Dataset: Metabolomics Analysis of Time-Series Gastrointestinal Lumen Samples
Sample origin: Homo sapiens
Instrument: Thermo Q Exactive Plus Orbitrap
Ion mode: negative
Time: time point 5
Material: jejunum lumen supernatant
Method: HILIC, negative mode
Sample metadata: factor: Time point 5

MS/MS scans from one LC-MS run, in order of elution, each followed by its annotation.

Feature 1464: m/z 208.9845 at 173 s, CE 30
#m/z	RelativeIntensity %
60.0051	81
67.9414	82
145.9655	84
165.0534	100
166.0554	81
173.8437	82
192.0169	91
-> Unassigned.

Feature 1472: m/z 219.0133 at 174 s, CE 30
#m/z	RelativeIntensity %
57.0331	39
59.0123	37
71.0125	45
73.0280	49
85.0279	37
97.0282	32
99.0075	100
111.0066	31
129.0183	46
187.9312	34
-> The ion is C7H7O8-.
Peak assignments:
- 57.0331 C3H5O- loss of C4H2O7
- 59.0123 C2H3O2- loss of C5H4O6
- 71.0125 C3H3O2- loss of C4H4O6
- 73.0280 C3H5O2- loss of C4H2O6
- 85.0279 C4H5O2- loss of C3H2O6
- 97.0282 C5H5O2- loss of C2H2O6
- 99.0075 C4H3O3- loss of C3H4O5
- 111.0066 C5H3O3- loss of C2H4O5
- 129.0183 C5H5O4- loss of C2H2O4

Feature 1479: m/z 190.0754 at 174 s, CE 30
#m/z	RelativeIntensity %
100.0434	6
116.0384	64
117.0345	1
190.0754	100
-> Not annotated.

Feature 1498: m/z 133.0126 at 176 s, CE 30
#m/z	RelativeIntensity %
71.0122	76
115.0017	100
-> The ion is C4H5O5-.
Peak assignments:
- 71.0122 C3H3O2- loss of CH2O3
- 115.0017 C4H3O4- loss of H2O

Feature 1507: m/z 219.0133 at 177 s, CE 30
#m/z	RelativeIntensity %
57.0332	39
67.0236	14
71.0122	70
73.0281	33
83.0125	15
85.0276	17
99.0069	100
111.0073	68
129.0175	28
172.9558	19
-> The ion is C7H7O8-.
Peak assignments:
- 57.0332 C3H5O- loss of C4H2O7
- 71.0122 C3H3O2- loss of C4H4O6
- 73.0281 C3H5O2- loss of C4H2O6
- 83.0125 C4H3O2- loss of C3H4O6
- 85.0276 C4H5O2- loss of C3H2O6
- 99.0069 C4H3O3- loss of C3H4O5
- 111.0073 C5H3O3- loss of C2H4O5
- 129.0175 C5H5O4- loss of C2H2O4

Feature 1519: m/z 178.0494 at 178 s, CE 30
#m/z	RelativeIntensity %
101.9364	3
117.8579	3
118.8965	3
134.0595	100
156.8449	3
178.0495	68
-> Ion C9H8NO3-, likely [M-H]- of C9H9NO3; structure open.
Peak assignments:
- 134.0595 C8H8NO- loss of CO2
- 178.0495 precursor
Ranked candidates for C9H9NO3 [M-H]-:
- 0.30 4-Acetamidobenzoic acid, CC(=O)Nc1ccc(C(=O)O)cc1
- 0.04 Hippuric acid, O=C(O)CNC(=O)c1ccccc1
- 0.66 something else

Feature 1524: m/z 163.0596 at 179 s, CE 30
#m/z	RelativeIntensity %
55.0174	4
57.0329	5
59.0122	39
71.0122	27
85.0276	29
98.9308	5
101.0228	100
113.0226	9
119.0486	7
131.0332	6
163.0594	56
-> The ion is C6H11O5-. Likely class: Organooxygen compounds.
Peak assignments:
- 55.0174 C3H3O- loss of C3H8O4
- 57.0329 C3H5O- loss of C3H6O4
- 59.0122 C2H3O2- loss of C4H8O3
- 71.0122 C3H3O2- loss of C3H8O3
- 85.0276 C4H5O2- loss of C2H6O3
- 101.0228 C4H5O3- loss of C2H6O2
- 113.0226 C5H5O3- loss of CH6O2
- 131.0332 C5H7O4- loss of CH4O
- 163.0594 precursor

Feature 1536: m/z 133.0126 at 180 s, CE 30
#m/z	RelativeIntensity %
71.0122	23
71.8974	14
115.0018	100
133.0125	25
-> The ion is C4H5O5-.
Peak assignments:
- 71.0122 C3H3O2- loss of CH2O3
- 115.0018 C4H3O4- loss of H2O
- 133.0125 precursor

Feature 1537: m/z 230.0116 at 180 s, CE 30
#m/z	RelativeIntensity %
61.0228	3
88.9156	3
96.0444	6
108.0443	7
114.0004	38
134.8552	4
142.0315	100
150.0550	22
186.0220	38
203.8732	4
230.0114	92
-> The ion is C8H8NO5S-.
Peak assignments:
- 96.0444 C5H6NO- loss of C3H2O4S
- 108.0443 C6H6NO- loss of C2H2O4S
- 114.0004 C4H4NOS- loss of C4H4O4
- 142.0315 C6H8NOS- loss of C2O4
- 150.0550 C8H8NO2- loss of SO3
- 186.0220 C7H8NO3S- loss of CO2
- 230.0114 precursor

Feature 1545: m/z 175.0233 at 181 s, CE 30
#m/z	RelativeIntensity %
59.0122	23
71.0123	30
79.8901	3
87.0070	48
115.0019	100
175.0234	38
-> The ion is C6H7O6-. Likely class: Dihydrofurans.
Peak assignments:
- 59.0122 C2H3O2- loss of C4H4O4
- 71.0123 C3H3O2- loss of C3H4O4
- 87.0070 C3H3O3- loss of C3H4O3
- 115.0019 C4H3O4- loss of C2H4O2
- 175.0234 precursor

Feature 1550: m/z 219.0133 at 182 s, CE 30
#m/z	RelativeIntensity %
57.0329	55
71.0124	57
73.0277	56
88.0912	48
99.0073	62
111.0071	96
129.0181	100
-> The ion is C7H7O8-.
Peak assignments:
- 57.0329 C3H5O- loss of C4H2O7
- 71.0124 C3H3O2- loss of C4H4O6
- 73.0277 C3H5O2- loss of C4H2O6
- 99.0073 C4H3O3- loss of C3H4O5
- 111.0071 C5H3O3- loss of C2H4O5
- 129.0181 C5H5O4- loss of C2H2O4

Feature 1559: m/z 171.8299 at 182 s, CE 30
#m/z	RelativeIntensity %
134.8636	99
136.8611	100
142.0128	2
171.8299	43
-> Not annotated.

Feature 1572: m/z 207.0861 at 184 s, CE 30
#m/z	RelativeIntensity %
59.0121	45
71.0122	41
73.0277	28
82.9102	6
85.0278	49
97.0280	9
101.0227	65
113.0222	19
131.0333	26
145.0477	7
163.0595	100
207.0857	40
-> Ion C8H15O6-, likely [M-H]- of C8H16O6; structure open.
Peak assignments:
- 59.0121 C2H3O2- loss of C6H12O4
- 71.0122 C3H3O2- loss of C5H12O4
- 73.0277 C3H5O2- loss of C5H10O4
- 85.0278 C4H5O2- loss of C4H10O4
- 97.0280 C5H5O2- loss of C3H10O4
- 101.0227 C4H5O3- loss of C4H10O3
- 113.0222 C5H5O3- loss of C3H10O3
- 131.0333 C5H7O4- loss of C3H8O2
- 145.0477 C6H9O4- loss of C2H6O2
- 163.0595 C6H11O5- loss of C2H4O
- 207.0857 precursor
Ranked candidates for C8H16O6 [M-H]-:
- 0.44 6-ethenoxyhexane-1,2,3,4,5-pentol, C=COCC(O)C(O)C(O)C(O)CO
- 0.04 CC1OCC(O)C(C(O)C(O)CO)O1
- 0.03 1-(1,3-dioxolan-2-yl)pentane-1,2,3,4-tetrol, CC(O)C(O)C(O)C(O)C1OCCO1
- 0.49 something else

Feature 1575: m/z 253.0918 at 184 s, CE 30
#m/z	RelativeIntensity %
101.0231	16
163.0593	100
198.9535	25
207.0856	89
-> The ion is C9H17O8-.
Peak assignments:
- 101.0231 C4H5O3- loss of C5H12O5
- 163.0593 C6H11O5- loss of C3H6O3
- 207.0856 C8H15O6- loss of CH2O2

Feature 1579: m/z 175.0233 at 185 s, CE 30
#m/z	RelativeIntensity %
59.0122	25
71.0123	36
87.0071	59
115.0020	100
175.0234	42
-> The ion is C6H7O6-. Likely class: Dihydrofurans.
Peak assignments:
- 59.0122 C2H3O2- loss of C4H4O4
- 71.0123 C3H3O2- loss of C3H4O4
- 87.0071 C3H3O3- loss of C3H4O3
- 115.0020 C4H3O4- loss of C2H4O2
- 175.0234 precursor

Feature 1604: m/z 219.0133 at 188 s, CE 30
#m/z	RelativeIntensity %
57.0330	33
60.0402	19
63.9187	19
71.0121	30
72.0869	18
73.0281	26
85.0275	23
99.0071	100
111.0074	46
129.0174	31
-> The ion is C7H7O8-.
Peak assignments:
- 57.0330 C3H5O- loss of C4H2O7
- 71.0121 C3H3O2- loss of C4H4O6
- 73.0281 C3H5O2- loss of C4H2O6
- 85.0275 C4H5O2- loss of C3H2O6
- 99.0071 C4H3O3- loss of C3H4O5
- 111.0074 C5H3O3- loss of C2H4O5
- 129.0174 C5H5O4- loss of C2H2O4

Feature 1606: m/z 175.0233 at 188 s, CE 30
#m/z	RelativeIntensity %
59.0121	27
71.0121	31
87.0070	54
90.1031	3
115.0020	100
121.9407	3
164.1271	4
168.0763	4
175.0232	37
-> The ion is C6H7O6-. Likely class: Dihydrofurans.
Peak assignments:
- 59.0121 C2H3O2- loss of C4H4O4
- 71.0121 C3H3O2- loss of C3H4O4
- 87.0070 C3H3O3- loss of C3H4O3
- 115.0020 C4H3O4- loss of C2H4O2
- 175.0232 precursor

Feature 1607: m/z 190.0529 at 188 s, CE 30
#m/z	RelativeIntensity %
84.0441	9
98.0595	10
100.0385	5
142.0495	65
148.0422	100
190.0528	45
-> [M-H]- of N-acetyl-dl-methionine (C7H13NO3S); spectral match. CSCCC(NC(C)=O)C(=O)O. Belongs to Carboxylic acids and derivatives.
Peak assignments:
- 84.0441 C4H6NO- loss of C3H6O2S
- 98.0595 C5H8NO- loss of C2H4O2S
- 100.0385 C4H6NO2- loss of C3H6OS
- 142.0495 C6H8NO3- loss of CH4S
- 148.0422 C5H10NO2S- loss of C2H2O
- 190.0528 precursor

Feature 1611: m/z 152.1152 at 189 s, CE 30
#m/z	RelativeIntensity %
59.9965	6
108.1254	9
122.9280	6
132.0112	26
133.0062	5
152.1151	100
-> No annotation.

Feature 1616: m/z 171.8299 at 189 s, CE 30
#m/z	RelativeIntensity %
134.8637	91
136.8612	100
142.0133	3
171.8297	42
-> Unknown.

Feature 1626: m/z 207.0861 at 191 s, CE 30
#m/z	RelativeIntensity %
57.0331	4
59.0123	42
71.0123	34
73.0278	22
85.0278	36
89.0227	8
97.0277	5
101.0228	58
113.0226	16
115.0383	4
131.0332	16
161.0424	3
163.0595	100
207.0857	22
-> Ion C8H15O6-, likely [M-H]- of C8H16O6; structure open.
Peak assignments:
- 59.0123 C2H3O2- loss of C6H12O4
- 71.0123 C3H3O2- loss of C5H12O4
- 73.0278 C3H5O2- loss of C5H10O4
- 85.0278 C4H5O2- loss of C4H10O4
- 89.0227 C3H5O3- loss of C5H10O3
- 97.0277 C5H5O2- loss of C3H10O4
- 101.0228 C4H5O3- loss of C4H10O3
- 113.0226 C5H5O3- loss of C3H10O3
- 115.0383 C5H7O3- loss of C3H8O3
- 131.0332 C5H7O4- loss of C3H8O2
- 163.0595 C6H11O5- loss of C2H4O
- 207.0857 precursor
Ranked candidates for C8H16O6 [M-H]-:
- 0.44 6-ethenoxyhexane-1,2,3,4,5-pentol, C=COCC(O)C(O)C(O)C(O)CO
- 0.04 CC1OCC(O)C(C(O)C(O)CO)O1
- 0.03 1-(1,3-dioxolan-2-yl)pentane-1,2,3,4-tetrol, CC(O)C(O)C(O)C(O)C1OCCO1
- 0.49 something else

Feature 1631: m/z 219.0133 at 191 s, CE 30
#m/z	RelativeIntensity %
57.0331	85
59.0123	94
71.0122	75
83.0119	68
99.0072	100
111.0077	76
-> The ion is C7H7O8-.
Peak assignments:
- 57.0331 C3H5O- loss of C4H2O7
- 59.0123 C2H3O2- loss of C5H4O6
- 71.0122 C3H3O2- loss of C4H4O6
- 83.0119 C4H3O2- loss of C3H4O6
- 99.0072 C4H3O3- loss of C3H4O5
- 111.0077 C5H3O3- loss of C2H4O5

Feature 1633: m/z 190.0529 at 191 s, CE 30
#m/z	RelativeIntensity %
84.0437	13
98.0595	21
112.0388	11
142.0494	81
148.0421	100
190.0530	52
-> [M-H]- of N-acetyl-dl-methionine (C7H13NO3S); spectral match. CSCCC(NC(C)=O)C(=O)O. Compound class: Organic acids and derivatives / Carboxylic acids and derivatives.
Peak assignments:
- 84.0437 C4H6NO- loss of C3H6O2S
- 98.0595 C5H8NO- loss of C2H4O2S
- 112.0388 C5H6NO2- loss of C2H6OS
- 142.0494 C6H8NO3- loss of CH4S
- 148.0421 C5H10NO2S- loss of C2H2O
- 190.0530 precursor

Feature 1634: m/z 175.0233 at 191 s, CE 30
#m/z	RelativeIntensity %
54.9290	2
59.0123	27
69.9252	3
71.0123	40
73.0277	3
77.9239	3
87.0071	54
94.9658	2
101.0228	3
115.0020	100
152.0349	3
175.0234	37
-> Ascorbic acid, C6H8O6, [M-H]-, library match (level 2). SMILES O=C1OC(C(O)CO)C(O)=C1O Ambiguous: OCC(O)c1oc(O)c(O)c1O fits too. Belongs to Organoheterocyclic compounds > Dihydrofurans.
Peak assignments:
- 59.0123 C2H3O2- loss of C4H4O4
- 71.0123 C3H3O2- loss of C3H4O4
- 73.0277 C3H5O2- loss of C3H2O4
- 87.0071 C3H3O3- loss of C3H4O3
- 101.0228 C4H5O3- loss of C2H2O3
- 115.0020 C4H3O4- loss of C2H4O2
- 175.0234 precursor

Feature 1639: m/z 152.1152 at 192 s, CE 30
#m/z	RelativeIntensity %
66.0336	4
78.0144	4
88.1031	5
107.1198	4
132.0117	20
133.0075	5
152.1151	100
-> Unassigned.

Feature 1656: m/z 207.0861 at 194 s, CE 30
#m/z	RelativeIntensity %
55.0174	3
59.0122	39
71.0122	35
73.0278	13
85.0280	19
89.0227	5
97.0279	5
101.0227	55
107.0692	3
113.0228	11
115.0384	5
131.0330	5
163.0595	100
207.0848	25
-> Ion C8H15O6-, likely [M-H]- of C8H16O6; structure open.
Peak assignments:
- 59.0122 C2H3O2- loss of C6H12O4
- 71.0122 C3H3O2- loss of C5H12O4
- 73.0278 C3H5O2- loss of C5H10O4
- 85.0280 C4H5O2- loss of C4H10O4
- 89.0227 C3H5O3- loss of C5H10O3
- 97.0279 C5H5O2- loss of C3H10O4
- 101.0227 C4H5O3- loss of C4H10O3
- 113.0228 C5H5O3- loss of C3H10O3
- 115.0384 C5H7O3- loss of C3H8O3
- 131.0330 C5H7O4- loss of C3H8O2
- 163.0595 C6H11O5- loss of C2H4O
- 207.0848 precursor
Ranked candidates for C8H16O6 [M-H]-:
- 0.44 6-ethenoxyhexane-1,2,3,4,5-pentol, C=COCC(O)C(O)C(O)C(O)CO
- 0.04 CC1OCC(O)C(C(O)C(O)CO)O1
- 0.03 1-(1,3-dioxolan-2-yl)pentane-1,2,3,4-tetrol, CC(O)C(O)C(O)C(O)C1OCCO1
- 0.49 something else

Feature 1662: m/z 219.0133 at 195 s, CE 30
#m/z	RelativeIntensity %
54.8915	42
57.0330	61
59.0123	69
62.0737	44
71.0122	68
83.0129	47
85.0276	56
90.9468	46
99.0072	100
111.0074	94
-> The ion is C7H7O8-.
Peak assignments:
- 57.0330 C3H5O- loss of C4H2O7
- 59.0123 C2H3O2- loss of C5H4O6
- 71.0122 C3H3O2- loss of C4H4O6
- 83.0129 C4H3O2- loss of C3H4O6
- 85.0276 C4H5O2- loss of C3H2O6
- 99.0072 C4H3O3- loss of C3H4O5
- 111.0074 C5H3O3- loss of C2H4O5

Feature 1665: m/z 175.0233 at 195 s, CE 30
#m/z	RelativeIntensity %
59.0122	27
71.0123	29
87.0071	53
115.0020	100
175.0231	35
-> The ion is C6H7O6-. Likely class: Dihydrofurans.
Peak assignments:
- 59.0122 C2H3O2- loss of C4H4O4
- 71.0123 C3H3O2- loss of C3H4O4
- 87.0071 C3H3O3- loss of C3H4O3
- 115.0020 C4H3O4- loss of C2H4O2
- 175.0231 precursor

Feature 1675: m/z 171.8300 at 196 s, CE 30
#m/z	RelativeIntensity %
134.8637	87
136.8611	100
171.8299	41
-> No confident match or formula.

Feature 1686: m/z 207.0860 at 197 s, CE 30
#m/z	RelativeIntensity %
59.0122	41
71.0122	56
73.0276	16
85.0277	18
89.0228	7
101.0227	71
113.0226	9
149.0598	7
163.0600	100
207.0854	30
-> Ion C8H15O6-, likely [M-H]- of C8H16O6; structure open.
Peak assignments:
- 59.0122 C2H3O2- loss of C6H12O4
- 71.0122 C3H3O2- loss of C5H12O4
- 73.0276 C3H5O2- loss of C5H10O4
- 85.0277 C4H5O2- loss of C4H10O4
- 89.0228 C3H5O3- loss of C5H10O3
- 101.0227 C4H5O3- loss of C4H10O3
- 113.0226 C5H5O3- loss of C3H10O3
- 163.0600 C6H11O5- loss of C2H4O
- 207.0854 precursor
Ranked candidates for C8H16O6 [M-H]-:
- 0.44 6-ethenoxyhexane-1,2,3,4,5-pentol, C=COCC(O)C(O)C(O)C(O)CO
- 0.04 CC1OCC(O)C(C(O)C(O)CO)O1
- 0.03 1-(1,3-dioxolan-2-yl)pentane-1,2,3,4-tetrol, CC(O)C(O)C(O)C(O)C1OCCO1
- 0.49 something else
